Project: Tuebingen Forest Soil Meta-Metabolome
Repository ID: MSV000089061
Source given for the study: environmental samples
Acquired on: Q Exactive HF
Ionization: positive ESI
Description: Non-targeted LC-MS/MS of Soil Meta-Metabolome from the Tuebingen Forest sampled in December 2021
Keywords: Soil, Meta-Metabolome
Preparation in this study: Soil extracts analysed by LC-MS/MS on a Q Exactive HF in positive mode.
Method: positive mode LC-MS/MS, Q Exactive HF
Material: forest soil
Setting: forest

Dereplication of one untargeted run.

{"spectrumId": 1, "precursorCharge": "1+", "pepmass": 297.1696, "retentionTimeS": 269, "peakList": [[233.1534, 1000, "C15H21O2+ loss of CH2O2 + H2O"], [253.1948, 573], [211.1479, 376], [197.1327, 325, "C15H17+"], [121.1013, 284], [74.0972, 257], [155.0851, 240, "C12H11+"], [215.1431, 196, "C15H19O+ loss of CH6O4"], [173.1325, 161], [159.1165, 151], [234.1576, 151], [133.1012, 149], [85.0649, 129, "C5H9O+"], [145.1007, 125], [107.0856, 114, "C8H11+"], [95.0856, 111, "C7H11+"], [254.1978, 108], [209.1317, 105], [147.0799, 100, "C10H11O+"], [81.0700, 98, "C6H9+"], [119.0853, 97, "C9H11+"], [169.1007, 97, "C13H13+"], [171.1163, 88, "C13H15+"], [131.0853, 86], [183.1157, 83], [212.1509, 77], [191.1432, 72, "C13H19O+"], [175.1111, 70, "C12H15O+"]]}
Call: Likely formula C16H24O5 ([M+H]+, ion C16H25O5+).

{"spectrumId": 2, "precursorCharge": "1+", "pepmass": 193.1587, "retentionTimeS": 270, "peakList": [[137.0961, 1000, "C9H13O+ loss of C4H8"], [193.1584, 951, "precursor"], [135.0441, 728], [69.0705, 586, "C5H9+"], [135.1169, 312], [81.0703, 248, "C6H9+"], [58.0658, 226], [93.0705, 215, "C7H9+"], [107.0859, 194, "C8H11+ loss of C5H10O"], [121.1014, 184], [109.1013, 180, "C8H13+ loss of C5H8O"], [95.0860, 174, "C7H11+ loss of C6H10O"], [123.0808, 172, "C8H11O+ loss of C5H10"], [138.0661, 163], [133.1009, 162], [107.9603, 147], [89.0603, 138], [175.1478, 135, "C13H19+ loss of H2O"], [67.0548, 131, "C5H7+"], [85.0652, 127, "C5H9O+"], [119.0856, 127, "C9H11+ loss of C4H10O"], [141.9701, 125], [151.1119, 123, "C10H15O+ loss of C3H6"], [147.1166, 120], [169.9739, 111], [109.9587, 106], [142.9810, 99], [138.0995, 98]]}
Call: The ion is C13H21O+.

{"spectrumId": 3, "precursorCharge": "1+", "pepmass": 251.1641, "retentionTimeS": 271, "peakList": [[121.1014, 1000], [233.1534, 822, "C15H21O2+ loss of H2O"], [191.1790, 539], [173.1326, 430], [95.0859, 414, "C7H11+"], [215.1429, 406, "C15H19O+ loss of 2 H2O"], [197.1322, 397, "C15H17+ loss of 3 H2O"], [93.0704, 386, "C7H9+"], [109.1015, 371, "C8H13+"], [119.0857, 348, "C9H11+"], [81.0705, 344, "C6H9+"], [123.0808, 296, "C8H11O+"], [59.0498, 247, "C3H7O+"], [111.0806, 224, "C7H11O+"], [105.0702, 219, "C8H9+"], [155.0853, 218, "C12H11+ loss of C3H12O3"], [99.0443, 217, "C5H7O2+"], [107.0858, 199, "C8H11+"], [159.0806, 195], [67.0547, 193, "C5H7+"], [169.1010, 184, "C13H13+ loss of C2H10O3"], [209.1318, 182], [97.0654, 178, "C6H9O+"], [131.0856, 177], [135.1170, 174], [195.1164, 171], [133.1009, 169], [69.0703, 168, "C5H9+"]]}
Call: Likely formula C15H22O3 ([M+H]+, ion C15H23O3+).

{"spectrumId": 4, "precursorCharge": "1+", "pepmass": 284.2219, "retentionTimeS": 272, "peakList": [[74.0970, 1000], [133.1009, 248], [95.0859, 215, "C7H11+"], [107.0857, 210, "C8H11+"], [109.1015, 207, "C8H13+"], [81.0703, 181, "C6H9+"], [225.1278, 168], [213.1272, 165], [131.0856, 155], [183.1168, 153], [197.1321, 152], [147.0803, 149, "C10H11O+"], [241.1582, 145], [239.1788, 143], [185.1327, 138, "C14H17+ loss of C2H13NO3"], [105.0700, 128, "C8H9+"], [199.1111, 128], [93.0703, 125, "C7H9+"], [187.1110, 124], [173.1327, 122], [123.0805, 120, "C8H11O+"], [119.0857, 119, "C9H11+"], [85.0654, 117, "C5H9O+"], [159.0808, 117], [229.1225, 115], [211.1308, 114], [199.1478, 111, "C15H19+ loss of CH11NO3"], [143.0856, 110, "C11H11+"]]}
Call: The ion is C16H30NO3+.

{"spectrumId": 5, "precursorCharge": "1+", "pepmass": 277.1434, "retentionTimeS": 273, "peakList": [[277.1434, 1000, "precursor"], [231.1379, 911, "C15H19O2+ loss of CH2O2"], [121.1013, 461], [109.1010, 306, "C8H13+"], [95.0859, 304, "C7H11+"], [203.1439, 303, "C14H19O+ loss of C2H2O3"], [81.0705, 296, "C6H9+"], [105.0703, 283, "C8H9+"], [149.0237, 282, "C8H5O3+"], [233.1544, 277, "C15H21O2+ loss of CO2"], [119.0858, 254, "C9H11+"], [173.1323, 250], [107.0860, 247, "C8H11+"], [213.1273, 232, "C15H17O+ loss of CH2O2 + H2O"], [109.0285, 223, "C6H5O2+"], [145.1013, 213], [131.0857, 203], [159.1167, 203], [171.1173, 188, "C13H15+"], [232.1413, 187], [133.1010, 186], [93.0702, 184, "C7H9+"], [189.1275, 184, "C13H17O+ loss of C3H4O3"], [185.1323, 179, "C14H17+ loss of C2H4O4"], [215.1427, 175, "C15H19O+ loss of CH2O3"], [97.0651, 168, "C6H9O+"], [147.1165, 167], [161.1323, 158, "C12H17+"]]}
Call: The ion is C16H21O4+.

{"spectrumId": 6, "precursorCharge": "1+", "pepmass": 293.1746, "retentionTimeS": 273, "peakList": [[229.1587, 1000, "C16H21O+ loss of CH2O2 + H2O"], [247.1690, 651, "C16H23O2+ loss of CH2O2"], [293.1743, 303, "precursor"], [231.1379, 286, "C15H19O2+ loss of C2H6O2"], [95.0860, 252, "C7H11+"], [201.1641, 246, "C15H21+ loss of C2H4O4"], [121.1014, 241], [171.1170, 241, "C13H15+"], [173.0961, 239, "C12H13O+"], [211.1481, 231, "C16H19+ loss of CH6O4"], [230.1618, 218], [97.0652, 204, "C6H9O+"], [107.0858, 197, "C8H11+"], [275.1641, 195, "C17H23O3+ loss of H2O"], [115.0757, 189, "C6H11O2+"], [159.1170, 186], [277.1438, 180, "C16H21O4+ loss of CH4"], [145.1012, 166], [119.0859, 161, "C9H11+"], [133.1012, 156], [81.0705, 152, "C6H9+"], [74.0970, 151], [109.1014, 141, "C8H13+"], [219.1749, 134, "C15H23O+ loss of C2H2O3"], [123.0804, 121, "C8H11O+"], [93.0705, 119, "C7H9+"], [123.1170, 116], [248.1715, 115]]}
Call: Likely formula C17H24O4 ([M+H]+, ion C17H25O4+).
Structure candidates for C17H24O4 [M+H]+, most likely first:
Aquilarabietic acid K, CC1(C(=O)O)CCCC2(C)C3CCC(=O)CC3C(=O)CC12 40%
CC1(C(=O)O)CCCC2(C)C1CCC13OC1C(=O)CCC23 6%
CC1(C(=O)O)CCCC2(C)C1CCC1=CC(=O)CCC12O 5%
something else 49%

{"spectrumId": 7, "precursorCharge": "1+", "pepmass": 408.2744, "retentionTimeS": 273, "peakList": [[408.2742, 1000, "precursor"], [74.0970, 472], [271.2053, 345, "C19H27O+"], [149.0961, 328, "C10H13O+"], [253.1949, 197], [121.1012, 123], [60.0450, 121], [147.1167, 118], [313.2150, 106], [331.2253, 96], [161.1325, 91, "C12H17+"], [243.2104, 82, "C18H27+"], [272.2088, 80], [189.1272, 74, "C13H17O+"], [171.1168, 72, "C13H15+"], [145.1008, 62], [109.1009, 57, "C8H13+"], [133.1015, 56], [95.0861, 54, "C7H11+"], [107.0857, 48, "C8H11+"], [207.1368, 47], [135.1166, 46], [254.1987, 44], [131.0858, 44], [348.2523, 41], [163.1117, 41, "C11H15O+"], [159.1170, 41], [57.0704, 40, "C4H9+"]]}
Call: The ion is C23H38NO5+.

{"spectrumId": 8, "precursorCharge": "1+", "pepmass": 280.2270, "retentionTimeS": 276, "peakList": [[203.1796, 1000, "C15H23+ loss of C2H7NO2"], [147.1169, 392], [119.0858, 351, "C9H11+"], [280.2272, 292, "precursor"], [95.0860, 273, "C7H11+"], [109.1016, 267, "C8H13+"], [105.0702, 255, "C8H9+"], [81.0704, 227, "C6H9+"], [60.0450, 224, "C2H6NO+"], [204.1831, 209], [133.1013, 179], [107.0857, 166, "C8H11+"], [161.1321, 158, "C12H17+"], [262.2158, 132], [123.1172, 119], [121.1013, 118], [221.1891, 101], [238.2158, 95], [69.0704, 89, "C5H9+"], [93.0703, 83, "C7H9+"], [83.0859, 76, "C6H11+"], [220.2053, 75], [135.1165, 73], [163.1475, 69, "C12H19+"], [175.1479, 67, "C13H19+"], [74.0972, 58, "C4H12N+"], [149.1324, 54, "C11H17+"], [67.0548, 52, "C5H7+"]]}
Call: Likely formula C17H29NO2 ([M+H]+, ion C17H30NO2+).

{"spectrumId": 9, "precursorCharge": "1+", "pepmass": 300.2168, "retentionTimeS": 278, "peakList": [[74.0970, 1000], [57.0706, 128, "C4H9+"], [133.1012, 119], [109.1015, 83, "C8H13+"], [88.0766, 78], [149.0960, 73, "C10H13O+"], [173.1322, 71], [187.1120, 69, "C13H15O+"], [95.0861, 67, "C7H11+"], [254.1985, 66], [159.1169, 62], [131.0856, 56], [75.1004, 53], [255.1739, 51], [105.0702, 50, "C8H9+"], [121.1013, 49], [145.1013, 48], [81.0704, 45, "C6H9+"], [93.0705, 44, "C7H9+"], [119.0858, 44, "C9H11+"], [212.1510, 42], [123.0805, 42, "C8H11O+"], [147.1169, 39], [255.2091, 37], [107.0860, 37], [123.1170, 34], [199.1123, 34], [85.0655, 33]]}
Call: The ion is C16H30NO4+.

{"spectrumId": 10, "precursorCharge": "1+", "pepmass": 227.1277, "retentionTimeS": 278, "peakList": [[163.1116, 1000, "C11H15O+ loss of CH2O2 + H2O"], [135.1169, 735], [95.0860, 590, "C7H11+"], [145.1009, 491], [90.9771, 395], [107.0861, 363, "C8H11+"], [93.0701, 323, "C7H9+"], [81.0704, 320, "C6H9+"], [219.8297, 295], [67.0547, 223, "C5H7+"], [121.1008, 220], [185.1328, 204], [181.1223, 202, "C11H17O2+ loss of CH2O2"], [79.0546, 200, "C6H7+"], [57.0704, 197, "C4H9+"], [171.1165, 189], [83.0858, 186, "C6H11+"], [119.0850, 186, "C9H11+"], [107.0493, 148, "C7H7O+"], [69.0703, 146, "C5H9+"], [147.0807, 142, "C10H11O+ loss of C2H8O3"], [171.0805, 142], [55.0549, 141, "C4H7+"], [164.1144, 134], [143.0852, 132, "C11H11+ loss of CH8O4"], [83.0496, 132, "C5H7O+"], [109.1014, 120, "C8H13+"], [183.1158, 114]]}
Call: Likely formula C12H18O4 ([M+H]+, ion C12H19O4+).

{"spectrumId": 11, "precursorCharge": "1+", "pepmass": 326.2688, "retentionTimeS": 279, "peakList": [[74.0970, 1000, "C4H12N+"], [269.1900, 215], [218.1643, 119], [187.1118, 99], [57.0705, 98, "C4H9+"], [107.0857, 78, "C8H11+"], [95.0855, 77, "C7H11+"], [60.0449, 72, "C2H6NO+"], [98.9843, 68], [157.1005, 62, "C12H13+"], [251.1782, 61], [121.1012, 59], [161.0590, 56], [267.1725, 56], [286.2165, 55], [81.0702, 53, "C6H9+"], [171.1165, 50, "C13H15+"], [270.1918, 49], [145.1010, 48], [209.1313, 48], [187.0761, 47], [93.0703, 45, "C7H9+"], [195.1170, 43], [183.1161, 42], [225.1278, 42], [311.1641, 40], [109.1012, 39], [303.3318, 37]]}
Call: The ion is C19H36NO3+.

{"spectrumId": 12, "precursorCharge": "1+", "pepmass": 307.1538, "retentionTimeS": 279, "peakList": [[217.1587, 1000, "C15H21O+ loss of C2H2O4"], [107.0858, 571, "C8H11+"], [137.0961, 434, "C9H13O+"], [159.1166, 381], [113.0601, 373, "C6H9O2+"], [215.1432, 366, "C15H19O+ loss of C2H4O4"], [167.1066, 330, "C10H15O2+"], [261.1483, 320, "C16H21O3+ loss of CH2O2"], [199.1487, 300, "C15H19+"], [74.0970, 277], [173.1323, 257], [165.0908, 254, "C10H13O2+"], [219.1377, 212, "C14H19O2+ loss of C3H4O3"], [109.0652, 212, "C7H9O+"], [245.1532, 204, "C16H21O2+ loss of CH2O3"], [95.0858, 200, "C7H11+"], [59.0499, 197, "C3H7O+"], [197.1326, 197, "C15H17+"], [105.0701, 193, "C8H9+"], [81.0703, 189, "C6H9+"], [243.1371, 184], [121.1012, 169], [263.1633, 169], [131.0856, 162], [93.0702, 161, "C7H9+"], [157.1009, 154, "C12H13+"], [109.1013, 148, "C8H13+"], [171.1169, 141, "C13H15+"]]}
Call: Likely formula C17H22O5 ([M+H]+, ion C17H23O5+).
Structure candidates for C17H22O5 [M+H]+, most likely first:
Tenulin, CC1CC2OC(=O)C3(C)C2C(OC3(C)O)C2(C)C(=O)C=CC12 34%
CC1CCC23C4C(=O)OC2(C1)OC1OC(=O)C4C1(C)C3(C)C 8%
something else 58%

{"spectrumId": 13, "precursorCharge": "1+", "pepmass": 253.1950, "retentionTimeS": 280, "peakList": [[253.1951, 1000, "precursor"], [155.0855, 904, "C12H11+ loss of C7H14"], [211.1480, 637, "C16H19+ loss of C3H6"], [197.1325, 432, "C15H17+ loss of C4H8"], [159.1168, 358], [173.1326, 264], [169.1012, 255, "C13H13+ loss of C6H12"], [183.1169, 209, "C14H15+ loss of C5H10"], [95.0859, 198, "C7H11+"], [117.0700, 196, "C9H9+"], [81.0706, 165, "C6H9+"], [141.0698, 144, "C11H9+"], [133.1012, 129], [156.0890, 121], [69.0706, 120, "C5H9+"], [171.1169, 119, "C13H15+ loss of C6H10"], [212.1506, 119], [210.1400, 116, "C16H18+•"], [185.1325, 90, "C14H17+ loss of C5H8"], [131.0854, 81], [195.1166, 79, "C15H15+ loss of C4H10"], [55.0548, 78, "C4H7+"], [143.0856, 77, "C11H11+"], [160.1201, 75], [107.0858, 72, "C8H11+"], [57.0705, 65, "C4H9+"], [209.1329, 64, "C16H17+ loss of C3H8"], [198.1366, 60]]}
Call: The ion is C19H25+.

{"spectrumId": 14, "precursorCharge": "1+", "pepmass": 364.2480, "retentionTimeS": 282, "peakList": [[74.0970, 1000], [107.0858, 134, "C8H11+"], [57.0705, 105, "C4H9+"], [167.1061, 81, "C10H15O2+"], [95.0854, 76, "C7H11+"], [109.1011, 64, "C8H13+"], [60.0449, 60], [121.1012, 59], [81.0702, 57, "C6H9+"], [159.1162, 54], [145.1008, 49], [147.1167, 48], [285.1834, 47], [347.1827, 46], [231.1376, 45, "C15H19O2+"], [133.1013, 45], [75.1004, 43], [93.0701, 42, "C7H9+"], [149.0961, 42, "C10H13O+"], [173.1323, 37], [69.0705, 36], [175.1106, 36], [105.0700, 36], [303.3328, 34], [241.1945, 33], [215.1423, 33], [291.1597, 33], [71.0497, 31]]}
Call: The ion is C21H34NO4+.

{"spectrumId": 15, "precursorCharge": "1+", "pepmass": 388.2480, "retentionTimeS": 283, "peakList": [[74.0970, 1000, "C4H12N+"], [58.0658, 757, "C3H8N+"], [388.2519, 288, "precursor"], [100.0761, 235, "C5H10NO+"], [269.1898, 187, "C19H25O+"], [253.1961, 181, "C19H25+"], [329.2106, 175], [147.0803, 150, "C10H11O+"], [107.0857, 134, "C8H11+"], [57.0706, 102, "C4H9+"], [197.1330, 93, "C15H17+"], [211.1488, 83, "C16H19+"], [171.1163, 82, "C13H15+"], [133.1015, 80], [60.0449, 78, "C2H6NO+"], [95.0858, 76, "C7H11+"], [271.2035, 76], [251.1797, 72, "C19H23+"], [121.1009, 70], [145.1015, 70], [289.1802, 69, "C18H25O3+ loss of C5H9NO"], [175.1115, 67, "C12H15O+"], [75.1003, 67], [330.2113, 66], [149.0965, 62, "C10H13O+"], [157.1008, 62, "C12H13+"], [109.1012, 60, "C8H13+"], [161.0956, 59, "C11H13O+"]]}
Call: The ion is C23H34NO4+. Another ion of the same compound would help confirm this.

{"spectrumId": 16, "precursorCharge": "1+", "pepmass": 294.2063, "retentionTimeS": 285, "peakList": [[294.2060, 1000, "precursor"], [74.0971, 304], [69.0706, 229, "C5H9+"], [107.0860, 205, "C8H11+"], [95.0857, 188, "C7H11+"], [121.1012, 130], [81.0703, 120, "C6H9+"], [133.1013, 107], [209.1320, 107, "C16H17+ loss of CH11NO3"], [119.0858, 106, "C9H11+"], [292.2264, 105], [93.0704, 93, "C7H9+"], [105.0704, 90, "C8H9+"], [274.2168, 89], [109.1014, 80, "C8H13+"], [67.0550, 79, "C5H7+"], [57.0706, 78, "C4H9+"], [251.1788, 75], [60.0449, 73], [283.0297, 71], [145.1012, 70], [58.0659, 68], [159.1166, 66], [115.0754, 65, "C6H11O2+"], [55.0550, 64, "C4H7+"], [98.0969, 64], [276.2327, 64], [147.1171, 60]]}
Call: The ion is C17H28NO3+.

{"spectrumId": 17, "precursorCharge": "1+", "pepmass": 212.1644, "retentionTimeS": 285, "peakList": [[166.1591, 1000, "C11H20N+ loss of CH2O2"], [83.0860, 972, "C6H11+"], [69.0705, 912, "C5H9+"], [212.1643, 858, "precursor"], [149.1326, 843, "C11H17+ loss of CH5NO2"], [81.0704, 672, "C6H9+"], [93.0703, 535, "C7H9+"], [107.0858, 400, "C8H11+"], [67.0550, 347, "C5H7+"], [95.0861, 310, "C7H11+"], [55.0549, 309, "C4H7+"], [57.0705, 295, "C4H9+"], [97.0649, 280, "C6H9O+"], [121.1011, 252], [167.1427, 231, "C11H19O+ loss of CH3NO"], [184.1692, 217], [79.0546, 208, "C6H7+"], [100.0760, 199], [111.0808, 174, "C7H11O+"], [159.1168, 171], [71.0497, 151, "C4H7O+"], [114.0913, 150, "C6H12NO+ loss of C6H10O"], [141.0004, 139], [109.1013, 137, "C8H13+"], [74.0970, 129, "C4H12N+"], [72.0812, 129], [124.0836, 124], [150.1357, 114]]}
Call: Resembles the [M+H-H2O]+ spectrum of Dodecanedioic acid (O=C(O)CCCCCCCCCCC(=O)O, m/z 213.1485); the precursor differs by +HN -O. 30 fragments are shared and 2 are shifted. That gives C12H22NO2+. Suggests O replaced by NH (such as acid to amide). The scaffold is a hypothesis.

{"spectrumId": 18, "precursorCharge": "1+", "pepmass": 332.2581, "retentionTimeS": 286, "peakList": [[255.2105, 1000, "C19H27+ loss of C2H7NO2"], [273.2210, 682, "C19H29O+ loss of C2H5NO"], [149.0961, 488], [60.0451, 461], [173.1325, 399], [229.1587, 391], [159.1167, 340], [147.1167, 328], [199.1481, 311, "C15H19+"], [133.1012, 299], [109.1012, 291, "C8H13+"], [107.0859, 256, "C8H11+"], [121.1011, 245], [332.2604, 243, "precursor"], [74.0969, 235], [171.1172, 233, "C13H15+"], [95.0858, 226, "C7H11+"], [256.2141, 212], [145.1012, 185], [81.0704, 175, "C6H9+"], [85.0655, 170], [131.0852, 164], [274.2245, 160], [147.0803, 154], [105.0701, 150, "C8H9+"], [185.1324, 139, "C14H17+"], [119.0854, 137, "C9H11+"], [157.1010, 136, "C12H13+"]]}
Call: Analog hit: a known compound | C=CC1(C)C=C2C(O)CC3C(C)(C(=O)O)CCCC3(C)C2CC1 | [M+CH3CN+H]+ | delta -27.9949 | -CO. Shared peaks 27, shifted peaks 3. Ion C21H34NO2+, neutral C19H30O2. The link is tentative.

{"spectrumId": 19, "precursorCharge": "1+", "pepmass": 357.2059, "retentionTimeS": 290, "peakList": [[187.1117, 1000, "C13H15O+"], [315.1949, 342], [74.0970, 317], [299.2001, 292, "C20H27O2+ loss of C2H2O2"], [133.1013, 279], [253.1950, 246, "C19H25+"], [131.0857, 206], [109.1015, 193, "C8H13+"], [301.2157, 181, "C20H29O2+ loss of C2O2"], [269.1901, 180, "C19H25O+ loss of C3H4O3"], [147.0804, 175, "C10H11O+"], [251.1788, 170], [171.1170, 168, "C13H15+"], [145.1013, 166], [255.2103, 158, "C19H27+"], [173.1326, 152], [147.1168, 146], [60.0450, 143], [129.0699, 141, "C10H9+"], [188.1153, 138], [121.1014, 130], [159.1169, 117], [169.1010, 112, "C13H13+"], [195.1167, 111, "C15H15+"], [311.1992, 98], [95.0859, 96, "C7H11+"], [107.0859, 79, "C8H11+"], [211.1475, 78]]}
Call: The ion is C22H29O4+. Class: Prenol lipids.

{"spectrumId": 20, "precursorCharge": "1+", "pepmass": 245.1536, "retentionTimeS": 291, "peakList": [[245.1539, 1000, "precursor"], [199.1483, 922, "C15H19+ loss of CH2O2"], [143.0857, 407, "C11H11+"], [124.0872, 351], [157.1010, 320, "C12H13+ loss of C4H8O2"], [119.0856, 318, "C9H11+"], [185.1318, 229, "C14H17+ loss of C2H4O2"], [201.1628, 225], [175.0752, 223, "C11H11O2+ loss of C5H10"], [93.0700, 214, "C7H9+"], [105.0701, 203, "C8H9+"], [107.0857, 194, "C8H11+"], [145.1006, 193], [131.0853, 188], [217.1584, 185, "C15H21O+ loss of CO"], [159.1167, 181], [200.1512, 171], [95.0855, 160, "C7H11+"], [81.0702, 159, "C6H9+"], [123.0439, 159, "C7H7O2+"], [133.1011, 151], [109.1012, 129, "C8H13+"], [163.0745, 126], [129.0698, 121, "C10H9+"], [173.1324, 121], [227.1424, 120, "C16H19O+ loss of H2O"], [200.1187, 120], [229.1585, 117]]}
Call: The ion is C16H21O2+.

{"spectrumId": 21, "precursorCharge": "1+", "pepmass": 289.1433, "retentionTimeS": 292, "peakList": [[289.1432, 1000, "precursor"], [171.0802, 224, "C12H11O+"], [227.1426, 218, "C16H19O+ loss of CH2O3"], [187.0752, 147, "C12H11O2+"], [199.1477, 83, "C15H19+ loss of C2H2O4"], [81.0704, 70, "C6H9+"], [69.0704, 70, "C5H9+"], [245.1526, 65], [107.0857, 65, "C8H11+"], [147.0802, 57, "C10H11O+"], [243.1374, 52, "C16H19O2+ loss of CH2O2"], [119.0854, 47, "C9H11+"], [95.0856, 46, "C7H11+"], [143.0851, 46, "C11H11+"], [159.0798, 44, "C11H11O+"], [121.1010, 44], [173.0594, 43, "C11H9O2+"], [218.7824, 41], [109.1014, 41, "C8H13+"], [145.1008, 41], [159.1163, 39], [135.1166, 36], [105.0699, 36, "C8H9+"], [107.0490, 35, "C7H7O+"], [131.0855, 32], [133.0643, 31, "C9H9O+"], [133.1011, 30], [74.0968, 30]]}
Call: The ion is C17H21O4+.

{"spectrumId": 22, "precursorCharge": "1+", "pepmass": 408.2743, "retentionTimeS": 294, "peakList": [[74.0970, 1000], [149.0962, 247, "C10H13O+"], [408.2742, 183, "precursor"], [271.2052, 167, "C19H27O+"], [253.1944, 121], [57.0706, 85, "C4H9+"], [60.0451, 85], [189.1274, 76, "C13H17O+"], [109.1015, 63, "C8H13+"], [272.2086, 46], [133.1013, 44], [107.0857, 44, "C8H11+"], [75.1004, 41], [331.2256, 39], [150.0991, 36], [147.0805, 36], [173.1320, 34], [229.1590, 34], [121.1017, 33], [95.0860, 33], [388.1198, 32], [392.2424, 32], [175.1121, 31], [199.1484, 31], [211.1478, 31], [197.1325, 30]]}
Call: The ion is C23H38NO5+.
